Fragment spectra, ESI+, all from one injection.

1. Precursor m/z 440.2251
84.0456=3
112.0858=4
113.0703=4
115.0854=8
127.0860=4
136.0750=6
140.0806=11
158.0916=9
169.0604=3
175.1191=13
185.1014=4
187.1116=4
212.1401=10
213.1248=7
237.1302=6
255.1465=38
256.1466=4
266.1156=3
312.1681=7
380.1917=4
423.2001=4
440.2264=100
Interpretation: C18H30N7O6+; most likely C18H29N7O6 as [M+H]+. No structure assigned. Likely class: Polypeptides. RT 1.0 min.
Peak formulas, by exact mass: 113.0703: C5H9N2O+; 127.0860: C6H11N2O+; 136.0750: C8H10NO+; 158.0916: C6H12N3O2+; 169.0604: C7H9N2O3+; 175.1191: C6H15N4O2+; 187.1116: C13H15O+; 212.1401: C10H18N3O2+; 213.1248: C13H15N3+•; 237.1302: C6H17N6O4+; 380.1917: C17H26N5O5+ loss of CH4N2O; 423.2001: C18H27N6O6+ loss of NH3; 440.2264: precursor
Chance of each structure for C18H29N7O6 [M+H]+: N=C(N)NCCCC(NC(=O)C1CCCN1C(=O)CNC(=O)C1CCC(=O)N1)C(=O)O (in silico): 0.16; other: 0.84

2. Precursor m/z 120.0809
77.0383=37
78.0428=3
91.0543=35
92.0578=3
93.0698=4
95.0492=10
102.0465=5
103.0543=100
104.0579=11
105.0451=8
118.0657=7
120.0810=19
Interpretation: Ion formula C8H10N+; adduct and structure open. RT 1.0 min.
Peak formulas, by exact mass: 77.0383: C6H5+ loss of C2H5N; 91.0543: C7H7+ loss of CH3N; 93.0698: C7H9+ loss of HCN; 103.0543: C8H7+ loss of NH3; 120.0810: precursor

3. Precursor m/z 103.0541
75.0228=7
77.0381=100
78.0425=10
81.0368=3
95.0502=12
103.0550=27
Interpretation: Ion formula C8H7+; adduct and structure open. RT 1.0 min.
Peak formulas, by exact mass: 77.0381: C6H5+ loss of C2H2; 103.0550: precursor

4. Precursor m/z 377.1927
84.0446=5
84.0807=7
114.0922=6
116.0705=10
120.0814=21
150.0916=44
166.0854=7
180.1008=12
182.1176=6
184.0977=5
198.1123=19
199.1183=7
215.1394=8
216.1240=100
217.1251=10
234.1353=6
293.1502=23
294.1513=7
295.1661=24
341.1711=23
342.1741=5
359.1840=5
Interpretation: C16H29N2O8+; most likely C16H28N2O8 as [M+H]+. No structure assigned. Likely class: Carboxylic acids and derivatives. RT 1.1 min.
Peak formulas, by exact mass: 84.0446: C4H6NO+; 84.0807: C5H10N+; 114.0922: C6H12NO+; 116.0705: C5H10NO2+; 120.0814: C8H10N+; 150.0916: C9H12NO+; 166.0854: C9H12NO2+; 180.1008: C10H14NO2+ loss of C6H15NO6; 182.1176: C10H16NO2+ loss of C6H13NO6; 184.0977: C9H14NO3+ loss of C7H15NO5; 198.1123: C10H16NO3+ loss of C6H13NO5; 215.1394: C10H19N2O3+ loss of C6H10O5; 216.1240: C10H18NO4+ loss of C6H11NO4; 293.1502: C15H21N2O4+ loss of CH8O4; 295.1661: C15H23N2O4+ loss of CH6O4; 341.1711: C16H25N2O6+ loss of 2 H2O

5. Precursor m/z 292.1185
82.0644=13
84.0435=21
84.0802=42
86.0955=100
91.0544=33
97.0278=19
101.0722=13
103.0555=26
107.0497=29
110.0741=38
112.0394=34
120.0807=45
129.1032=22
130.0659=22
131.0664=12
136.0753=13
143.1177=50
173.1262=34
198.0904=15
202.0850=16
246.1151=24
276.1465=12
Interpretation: Ion formula C15H18NO5+; adduct and structure open. This ion alone may not settle the call. RT 1.1 min.
Peak formulas, by exact mass: 82.0644: C5H8N+; 84.0435: C4H6NO+; 84.0802: C5H10N+; 86.0955: C5H12N+; 91.0544: C7H7+; 97.0278: C5H5O2+ loss of C10H13NO3; 107.0497: C7H7O+ loss of C8H11NO4; 112.0394: C5H6NO2+ loss of C10H12O3; 120.0807: C8H10N+ loss of C7H8O5; 130.0659: C9H8N+ loss of C6H10O5; 136.0753: C8H10NO+ loss of C7H8O4; 198.0904: C13H12NO+ loss of C2H6O4

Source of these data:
Source: Cutibacterium acnes
MS platform: maXis
Run details: method: polar C18 reverse phase, positive ESI, maXis Q-ToF; time: 72 h anaerobic incubation; medium: reinforced clostridial medium with bile salts; material: bacterial culture; strain: Propionibacterium acnes HL013PA1; extract: methanol
Data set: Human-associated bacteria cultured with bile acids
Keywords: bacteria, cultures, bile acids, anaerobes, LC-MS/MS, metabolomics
